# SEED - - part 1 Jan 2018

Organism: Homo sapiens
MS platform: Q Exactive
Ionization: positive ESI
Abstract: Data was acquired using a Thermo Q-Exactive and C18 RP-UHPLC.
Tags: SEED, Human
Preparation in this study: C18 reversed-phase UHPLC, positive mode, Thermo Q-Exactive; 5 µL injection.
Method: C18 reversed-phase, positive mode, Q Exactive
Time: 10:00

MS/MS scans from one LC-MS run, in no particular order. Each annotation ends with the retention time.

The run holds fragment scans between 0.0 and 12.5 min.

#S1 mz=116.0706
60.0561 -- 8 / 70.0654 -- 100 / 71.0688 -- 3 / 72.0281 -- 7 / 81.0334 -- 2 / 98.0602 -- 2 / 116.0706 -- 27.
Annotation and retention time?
Ion formula C5H10NO2+; adduct and structure open. Likely class: Carboxylic acids and derivatives. May be an in-source fragment. (p = 1.00). RT 14 s.
Peak formulas, by exact mass: 70.0654: C4H8N+ loss of CH2O2; 116.0706: C5H10NO2+ precursor

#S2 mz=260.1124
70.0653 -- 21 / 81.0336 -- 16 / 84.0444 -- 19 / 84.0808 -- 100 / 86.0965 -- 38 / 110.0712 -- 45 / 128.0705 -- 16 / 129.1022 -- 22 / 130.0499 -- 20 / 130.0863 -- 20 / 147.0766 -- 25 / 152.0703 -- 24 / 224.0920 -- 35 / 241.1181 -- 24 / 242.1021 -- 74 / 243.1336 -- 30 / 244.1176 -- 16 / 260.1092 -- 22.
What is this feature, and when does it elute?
Ion formula C11H18NO6+; adduct and structure open. This ion alone may not settle the call. (p = 0.90). RT 21 s.
Peak formulas, by exact mass: 81.0336: C5H5O+ loss of C6H13NO5; 152.0703: C8H10NO2+ loss of C3H8O4; 224.0920: C11H14NO4+ loss of 2 H2O; 242.1021: C11H16NO5+ loss of H2O

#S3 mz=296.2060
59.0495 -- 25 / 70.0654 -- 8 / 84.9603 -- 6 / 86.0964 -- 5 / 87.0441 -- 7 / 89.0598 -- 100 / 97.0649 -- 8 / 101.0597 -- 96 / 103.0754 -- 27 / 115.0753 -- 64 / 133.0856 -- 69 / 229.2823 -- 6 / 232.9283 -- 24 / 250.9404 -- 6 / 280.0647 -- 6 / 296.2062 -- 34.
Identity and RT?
Likely formula C13H26O6 ([M+NH4]+, ion C13H30NO6+). (p = 0.94). RT 159 s.
Peak formulas, by exact mass: 59.0495: C3H7O+; 87.0441: C4H7O2+; 89.0598: C4H9O2+; 97.0649: C6H9O+ loss of C7H21NO5; 101.0597: C5H9O2+ loss of C8H21NO4; 103.0754: C5H11O2+ loss of C8H19NO4; 115.0753: C6H11O2+ loss of C7H19NO4; 133.0856: C6H13O3+ loss of C7H17NO3; 296.2062: C13H30NO6+ precursor

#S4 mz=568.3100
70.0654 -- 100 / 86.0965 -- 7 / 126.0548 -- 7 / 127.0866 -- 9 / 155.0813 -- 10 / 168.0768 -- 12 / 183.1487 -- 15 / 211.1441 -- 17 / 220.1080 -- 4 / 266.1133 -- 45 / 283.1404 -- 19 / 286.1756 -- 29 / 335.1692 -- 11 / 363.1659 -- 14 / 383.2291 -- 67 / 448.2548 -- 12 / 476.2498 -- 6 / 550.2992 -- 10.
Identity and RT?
Likely formula C25H41N7O8 ([M+H]+, ion C25H42N7O8+). Likely class: Polypeptides. (p = 0.94). RT 129 s.
Peak formulas, by exact mass: 70.0654: C4H8N+; 86.0965: C5H12N+; 126.0548: C6H8NO2+; 127.0866: C6H11N2O+; 155.0813: C7H11N2O2+; 168.0768: C7H10N3O2+; 183.1487: C10H19N2O+; 211.1441: C11H19N2O2+; 266.1133: C12H16N3O4+; 283.1404: C12H19N4O4+; 286.1756: C13H24N3O4+; 335.1692: C15H27O8+; 363.1659: C17H23N4O5+; 383.2291: C18H31N4O5+ loss of C7H11N3O3; 448.2548: C22H34N5O5+ loss of C3H8N2O3; 476.2498: C23H34N5O6+ loss of C2H8N2O2; 550.2992: C25H40N7O7+ loss of H2O

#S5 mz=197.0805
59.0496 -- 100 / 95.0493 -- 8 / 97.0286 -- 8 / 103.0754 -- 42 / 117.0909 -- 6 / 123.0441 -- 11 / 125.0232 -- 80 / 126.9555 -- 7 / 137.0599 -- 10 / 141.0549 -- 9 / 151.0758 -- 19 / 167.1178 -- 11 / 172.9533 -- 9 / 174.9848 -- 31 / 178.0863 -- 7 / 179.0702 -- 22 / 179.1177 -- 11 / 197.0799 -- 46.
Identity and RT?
Best ion formula, uncertain: C10H13O4+. (p = 0.82). RT 60 s.
Peak formulas, by exact mass: 59.0496: C3H7O+ loss of C7H6O3; 95.0493: C6H7O+ loss of C4H6O3; 97.0286: C5H5O2+ loss of C5H8O2; 123.0441: C7H7O2+ loss of C3H6O2; 125.0232: C6H5O3+ loss of C4H8O; 137.0599: C8H9O2+ loss of C2H4O2; 141.0549: C7H9O3+ loss of C3H4O; 151.0758: C9H11O2+ loss of CH2O2; 179.0702: C10H11O3+ loss of H2O; 197.0799: C10H13O4+ precursor

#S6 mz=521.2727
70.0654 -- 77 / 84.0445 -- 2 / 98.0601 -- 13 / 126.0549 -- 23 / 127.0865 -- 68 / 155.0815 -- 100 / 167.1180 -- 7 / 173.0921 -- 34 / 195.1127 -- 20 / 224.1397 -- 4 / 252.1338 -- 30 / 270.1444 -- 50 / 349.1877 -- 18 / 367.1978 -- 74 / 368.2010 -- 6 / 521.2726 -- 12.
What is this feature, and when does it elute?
Likely formula C24H36N6O7 ([M+H]+, ion C24H37N6O7+). Likely class: Polypeptides. (p = 1.00). RT 30 s.
Candidates for C24H36N6O7 [M+H]+, with the chance of each: NCC(=O)N1CCCC1C(=O)N1CCCC1C(=O)N1CCCC1C(=O)N1CCCC1C(=O)NCC(=O)O (in silico) 0.19; O=C(NCC(=O)N1CCCC1C(=O)N1CCCC1C(=O)NCC(=O)N1CCCC1C(=O)O)C1CCCN1 0.11; other 0.70
Peak formulas, by exact mass: 70.0654: C4H8N+; 98.0601: C5H8NO+; 126.0549: C6H8NO2+; 127.0865: C6H11N2O+; 155.0815: C7H11N2O2+; 167.1180: C9H15N2O+; 173.0921: C7H13N2O3+; 195.1127: C10H15N2O2+; 252.1338: C12H18N3O3+; 270.1444: C12H20N3O4+; 349.1877: C17H25N4O4+ loss of C7H12N2O3; 367.1978: C17H27N4O5+ loss of C7H10N2O2; 521.2726: C24H37N6O7+ precursor

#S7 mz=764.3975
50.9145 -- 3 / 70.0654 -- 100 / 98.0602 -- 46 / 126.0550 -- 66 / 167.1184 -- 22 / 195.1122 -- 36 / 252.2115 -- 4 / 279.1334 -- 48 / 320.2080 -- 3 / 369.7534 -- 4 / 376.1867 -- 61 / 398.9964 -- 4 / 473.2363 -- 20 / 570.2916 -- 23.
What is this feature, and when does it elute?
Likely formula C39H53N7O9 ([M+H]+, ion C39H54N7O9+). (p = 0.93). RT 157 s.
Candidates for C39H53N7O9 [M+H]+, with the chance of each: O=C(O)C(Cc1ccc(O)cc1)NC(=O)C1CCCN1C(=O)C1CCCN1C(=O)C1CCCN1C(=O)C1CCCN1C(=O)C1CCCN1C(=O)C1CCCN1 (in silico) 0.21; other 0.79
Peak formulas, by exact mass: 70.0654: C4H8N+; 98.0602: C5H8NO+; 126.0550: C6H8NO2+; 167.1184: C9H15N2O+; 195.1122: C10H15N2O2+; 279.1334: C14H19N2O4+; 473.2363: C19H33N6O8+; 570.2916: C29H40N5O7+ loss of C10H14N2O2

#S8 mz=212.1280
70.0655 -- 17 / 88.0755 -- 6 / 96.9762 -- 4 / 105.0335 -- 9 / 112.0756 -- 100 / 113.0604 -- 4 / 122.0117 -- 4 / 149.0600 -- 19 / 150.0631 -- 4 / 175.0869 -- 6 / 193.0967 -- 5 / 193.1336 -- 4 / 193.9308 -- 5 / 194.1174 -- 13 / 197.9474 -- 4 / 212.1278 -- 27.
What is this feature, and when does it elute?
Ion formula C11H18NO3+; adduct and structure open. (p = 1.00). RT 77 s.
Peak formulas, by exact mass: 70.0655: C4H8N+ loss of C7H10O3; 88.0755: C4H10NO+ loss of C7H8O2; 105.0335: C7H5O+ loss of C4H13NO2; 112.0756: C6H10NO+ loss of C5H8O2; 113.0604: C6H9O2+ loss of C5H9NO; 149.0600: C9H9O2+ loss of C2H9NO; 194.1174: C11H16NO2+ loss of H2O; 212.1278: C11H18NO3+ precursor

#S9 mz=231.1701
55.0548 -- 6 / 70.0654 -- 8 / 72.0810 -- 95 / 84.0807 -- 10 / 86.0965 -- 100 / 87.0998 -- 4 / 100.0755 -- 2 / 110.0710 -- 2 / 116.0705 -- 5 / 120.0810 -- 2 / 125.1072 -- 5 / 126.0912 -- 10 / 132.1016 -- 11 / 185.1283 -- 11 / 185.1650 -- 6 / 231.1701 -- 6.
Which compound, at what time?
Tentative: ValylIsoleucine (C11H22N2O3, [M+H]+), CCC(C)C(NC(=O)C(N)C(C)C)C(=O)O, or a close isomer. Alternative with the same formula: Leucylvaline (CC(C)CC(N)C(=O)NC(C(=O)O)C(C)C). Belongs to Organic acids and derivatives / Carboxylic acids and derivatives. RT 43 s.
Peak formulas, by exact mass: 55.0548: C4H7+ loss of C7H16N2O3; 70.0654: C4H8N+ loss of C7H15NO3; 72.0810: C4H10N+ loss of C7H13NO3; 84.0807: C5H10N+ loss of C6H13NO3; 86.0965: C5H12N+ loss of C6H11NO3; 116.0705: C5H10NO2+ loss of C6H13NO; 132.1016: C6H14NO2+ loss of C5H9NO; 185.1650: C10H21N2O+ loss of CH2O2; 231.1701: C11H23N2O3+ precursor

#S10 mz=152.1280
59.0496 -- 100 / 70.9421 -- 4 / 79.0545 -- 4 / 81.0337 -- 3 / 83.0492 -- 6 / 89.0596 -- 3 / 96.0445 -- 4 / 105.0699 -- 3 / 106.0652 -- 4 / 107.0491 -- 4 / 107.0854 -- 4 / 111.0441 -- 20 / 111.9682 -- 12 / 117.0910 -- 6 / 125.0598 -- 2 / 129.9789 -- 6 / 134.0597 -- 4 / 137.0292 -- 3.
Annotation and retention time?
Likely formula C6H14O3 ([M+NH4]+, ion C6H18NO3+). Likely class: Organooxygen compounds. (p = 0.99). RT 37 s.
Peak formulas, by exact mass: 59.0496: C3H7O+ loss of C3H11NO2; 83.0492: C5H7O+ loss of CH11NO2; 117.0910: C6H13O2+ loss of H2O + NH3

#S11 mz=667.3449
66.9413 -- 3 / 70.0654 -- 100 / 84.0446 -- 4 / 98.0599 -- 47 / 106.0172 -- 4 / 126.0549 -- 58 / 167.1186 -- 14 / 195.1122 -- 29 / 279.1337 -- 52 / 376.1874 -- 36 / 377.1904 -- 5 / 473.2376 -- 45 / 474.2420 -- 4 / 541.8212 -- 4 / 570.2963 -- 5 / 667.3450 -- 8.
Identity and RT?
Likely formula C34H46N6O8 ([M+H]+, ion C34H47N6O8+). (p = 0.99). RT 148 s.
Candidates for C34H46N6O8 [M+H]+, with the chance of each: O=C(O)C(Cc1ccc(O)cc1)NC(=O)C1CCCN1C(=O)C1CCCN1C(=O)C1CCCN1C(=O)C1CCCN1C(=O)C1CCCN1 (in silico) 0.21; other 0.79
Peak formulas, by exact mass: 70.0654: C4H8N+; 84.0446: C4H6NO+; 98.0599: C5H8NO+; 126.0549: C6H8NO2+; 167.1186: C9H15N2O+; 195.1122: C10H15N2O2+; 279.1337: C14H19N2O4+; 376.1874: C19H26N3O5+; 667.3450: C34H47N6O8+ precursor

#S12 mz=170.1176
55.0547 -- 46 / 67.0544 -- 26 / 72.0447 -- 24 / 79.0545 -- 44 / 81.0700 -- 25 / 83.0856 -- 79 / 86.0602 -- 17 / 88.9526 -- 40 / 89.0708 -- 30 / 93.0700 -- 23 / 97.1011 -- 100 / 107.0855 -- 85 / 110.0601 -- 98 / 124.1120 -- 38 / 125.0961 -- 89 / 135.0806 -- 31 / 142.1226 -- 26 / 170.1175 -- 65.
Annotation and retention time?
Ion formula C9H16NO2+; adduct and structure open. (p = 1.00). RT 151 s.
Peak formulas, by exact mass: 55.0547: C4H7+ loss of C5H9NO2; 67.0544: C5H7+ loss of C4H9NO2; 72.0447: C3H6NO+ loss of C6H10O; 79.0545: C6H7+ loss of C3H9NO2; 81.0700: C6H9+ loss of C3H7NO2; 83.0856: C6H11+ loss of C3H5NO2; 86.0602: C4H8NO+ loss of C5H8O; 93.0700: C7H9+ loss of C2H7NO2; 97.1011: C7H13+ loss of C2H3NO2; 107.0855: C8H11+ loss of CH5NO2; 110.0601: C6H8NO+ loss of C3H8O; 124.1120: C8H14N+ loss of CH2O2; 125.0961: C8H13O+ loss of CH3NO; 135.0806: C9H11O+ loss of H2O + NH3; 142.1226: C8H16NO+ loss of CO; 170.1175: C9H16NO2+ precursor
